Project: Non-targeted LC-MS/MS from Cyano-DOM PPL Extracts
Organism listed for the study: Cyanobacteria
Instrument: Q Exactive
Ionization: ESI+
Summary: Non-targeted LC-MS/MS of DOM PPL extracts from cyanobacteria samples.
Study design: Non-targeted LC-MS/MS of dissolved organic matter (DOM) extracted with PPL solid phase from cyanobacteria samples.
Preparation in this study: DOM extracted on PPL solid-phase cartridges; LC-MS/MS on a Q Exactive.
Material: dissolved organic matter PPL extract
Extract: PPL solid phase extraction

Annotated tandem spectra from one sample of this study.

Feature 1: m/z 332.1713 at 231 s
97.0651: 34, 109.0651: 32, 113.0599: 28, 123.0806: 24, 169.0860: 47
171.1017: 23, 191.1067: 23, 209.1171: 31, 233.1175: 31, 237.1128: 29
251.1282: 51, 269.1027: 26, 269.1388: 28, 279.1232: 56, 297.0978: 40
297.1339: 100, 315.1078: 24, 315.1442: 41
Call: The ion is C15H26NO7+.
Assigned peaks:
97.0651: C6H9O+
109.0651: C7H9O+
113.0599: C6H9O2+
123.0806: C8H11O+
169.0860: C9H13O3+
171.1017: C9H15O3+
191.1067: C12H15O2+
209.1171: C12H17O3+
233.1175: C14H17O3+ loss of CH9NO4
237.1128: C13H17O4+ loss of C2H9NO3
251.1282: C14H19O4+ loss of CH7NO3
269.1027: C13H17O6+ loss of C2H9NO
269.1388: C14H21O5+ loss of CH5NO2
279.1232: C15H19O5+ loss of 2 H2O + NH3
297.1339: C15H21O6+ loss of H2O + NH3
315.1442: C15H23O7+ loss of NH3

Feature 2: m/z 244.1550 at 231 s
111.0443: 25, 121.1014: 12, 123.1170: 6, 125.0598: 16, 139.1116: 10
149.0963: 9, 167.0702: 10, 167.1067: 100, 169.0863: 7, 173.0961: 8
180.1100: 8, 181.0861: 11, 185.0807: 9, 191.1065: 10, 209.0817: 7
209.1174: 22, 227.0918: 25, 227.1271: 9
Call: The ion is C12H22NO4+.
Assigned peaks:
111.0443: C6H7O2+
121.1014: C9H13+
123.1170: C9H15+
125.0598: C7H9O2+
139.1116: C9H15O+
149.0963: C10H13O+ loss of C2H9NO3
167.0702: C9H11O3+ loss of C3H11NO
167.1067: C10H15O2+ loss of C2H7NO2
169.0863: C9H13O3+ loss of C3H9NO
173.0961: C12H13O+ loss of H9NO3
181.0861: C10H13O3+ loss of C2H9NO
185.0807: C9H13O4+ loss of C3H9N
191.1065: C12H15O2+ loss of 2 H2O + NH3
209.1174: C12H17O3+ loss of H2O + NH3
227.1271: C12H19O4+ loss of NH3

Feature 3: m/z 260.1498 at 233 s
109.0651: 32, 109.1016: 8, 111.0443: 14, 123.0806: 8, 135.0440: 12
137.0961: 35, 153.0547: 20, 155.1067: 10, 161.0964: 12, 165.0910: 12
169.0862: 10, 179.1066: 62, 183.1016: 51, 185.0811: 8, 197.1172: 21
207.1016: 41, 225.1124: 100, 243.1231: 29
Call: Ion C12H22NO5+, likely [M+NH4]+ of C12H18O5; structure open.
Assigned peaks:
109.0651: C7H9O+
109.1016: C8H13+
111.0443: C6H7O2+
123.0806: C8H11O+
135.0440: C8H7O2+
137.0961: C9H13O+
155.1067: C9H15O2+
161.0964: C11H13O+ loss of CH9NO4
165.0910: C10H13O2+ loss of C2H9NO3
169.0862: C9H13O3+ loss of C3H9NO2
179.1066: C11H15O2+ loss of CH7NO3
183.1016: C10H15O3+ loss of C2H7NO2
185.0811: C9H13O4+ loss of C3H9NO
197.1172: C11H17O3+ loss of CH5NO2
207.1016: C12H15O3+ loss of 2 H2O + NH3
225.1124: C12H17O4+ loss of H2O + NH3
243.1231: C12H19O5+ loss of NH3

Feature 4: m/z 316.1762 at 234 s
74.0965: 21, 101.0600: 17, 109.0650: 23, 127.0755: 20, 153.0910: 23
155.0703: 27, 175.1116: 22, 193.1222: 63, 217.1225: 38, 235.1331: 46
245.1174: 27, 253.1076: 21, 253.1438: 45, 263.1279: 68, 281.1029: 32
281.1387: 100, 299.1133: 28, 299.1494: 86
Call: The ion is C15H26NO6+.
Assigned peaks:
101.0600: C5H9O2+
109.0650: C7H9O+
127.0755: C7H11O2+
153.0910: C9H13O2+
155.0703: C8H11O3+
175.1116: C12H15O+
193.1222: C12H17O2+
217.1225: C14H17O2+ loss of CH9NO4
235.1331: C14H19O3+ loss of CH7NO3
245.1174: C15H17O3+ loss of H9NO3
253.1076: C13H17O5+ loss of C2H9NO
253.1438: C14H21O4+ loss of CH5NO2
263.1279: C15H19O4+ loss of 2 H2O + NH3
281.1387: C15H21O5+ loss of H2O + NH3
299.1494: C15H23O6+ loss of NH3

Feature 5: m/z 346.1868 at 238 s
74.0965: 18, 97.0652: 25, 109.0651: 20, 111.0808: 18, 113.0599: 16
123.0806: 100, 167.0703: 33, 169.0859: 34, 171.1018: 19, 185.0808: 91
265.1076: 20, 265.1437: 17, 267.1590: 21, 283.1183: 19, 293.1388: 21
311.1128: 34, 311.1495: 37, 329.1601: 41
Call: The ion is C16H28NO7+.
Assigned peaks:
97.0652: C6H9O+
109.0651: C7H9O+
111.0808: C7H11O+
113.0599: C6H9O2+
123.0806: C8H11O+
167.0703: C9H11O3+
169.0859: C9H13O3+
171.1018: C9H15O3+
185.0808: C9H13O4+
265.1076: C14H17O5+ loss of C2H11NO2
265.1437: C15H21O4+ loss of CH7NO3
267.1590: C15H23O4+ loss of CH5NO3
283.1183: C14H19O6+ loss of C2H9NO
293.1388: C16H21O5+ loss of 2 H2O + NH3
311.1495: C16H23O6+ loss of H2O + NH3
329.1601: C16H25O7+ loss of NH3

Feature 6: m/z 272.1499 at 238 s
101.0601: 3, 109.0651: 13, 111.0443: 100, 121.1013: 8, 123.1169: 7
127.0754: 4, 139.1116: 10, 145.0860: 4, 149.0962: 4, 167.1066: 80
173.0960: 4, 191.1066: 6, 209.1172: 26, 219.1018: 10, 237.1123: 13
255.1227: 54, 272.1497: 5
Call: Ion C13H22NO5+, likely [M+NH4]+ of C13H18O5; structure open.
Assigned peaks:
109.0651: C7H9O+
111.0443: C6H7O2+
121.1013: C9H13+
123.1169: C9H15+
127.0754: C7H11O2+
139.1116: C9H15O+
145.0860: C7H13O3+
167.1066: C10H15O2+
173.0960: C12H13O+ loss of CH9NO4
191.1066: C12H15O2+ loss of CH7NO3
209.1172: C12H17O3+ loss of CH5NO2
219.1018: C13H15O3+ loss of 2 H2O + NH3
237.1123: C13H17O4+ loss of H2O + NH3
255.1227: C13H19O5+ loss of NH3
272.1497: precursor

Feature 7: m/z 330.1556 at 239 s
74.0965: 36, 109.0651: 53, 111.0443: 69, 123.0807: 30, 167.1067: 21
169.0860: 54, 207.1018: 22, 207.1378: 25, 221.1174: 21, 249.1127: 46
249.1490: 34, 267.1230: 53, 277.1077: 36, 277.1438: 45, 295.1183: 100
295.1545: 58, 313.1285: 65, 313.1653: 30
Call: The ion is C15H24NO7+.
Assigned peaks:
109.0651: C7H9O+
111.0443: C6H7O2+
123.0807: C8H11O+
167.1067: C10H15O2+
169.0860: C9H13O3+
207.1018: C12H15O3+
207.1378: C13H19O2+
221.1174: C13H17O3+
249.1127: C14H17O4+ loss of CH7NO3
267.1230: C14H19O5+ loss of CH5NO2
277.1077: C15H17O5+ loss of 2 H2O + NH3
295.1183: C15H19O6+ loss of H2O + NH3
313.1285: C15H21O7+ loss of NH3

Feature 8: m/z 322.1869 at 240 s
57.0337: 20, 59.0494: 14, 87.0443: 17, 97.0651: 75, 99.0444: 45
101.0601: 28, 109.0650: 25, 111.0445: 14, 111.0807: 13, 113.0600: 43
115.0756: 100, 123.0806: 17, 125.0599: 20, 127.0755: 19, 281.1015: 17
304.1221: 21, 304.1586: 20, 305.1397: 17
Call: Ion C14H28NO7+, likely [M+NH4]+ of C14H24O7; structure open.
Assigned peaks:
57.0337: C3H5O+
59.0494: C3H7O+
87.0443: C4H7O2+
97.0651: C6H9O+
99.0444: C5H7O2+
101.0601: C5H9O2+
109.0650: C7H9O+
111.0445: C6H7O2+
111.0807: C7H11O+
113.0600: C6H9O2+
115.0756: C6H11O2+
123.0806: C8H11O+
125.0599: C7H9O2+
127.0755: C7H11O2+
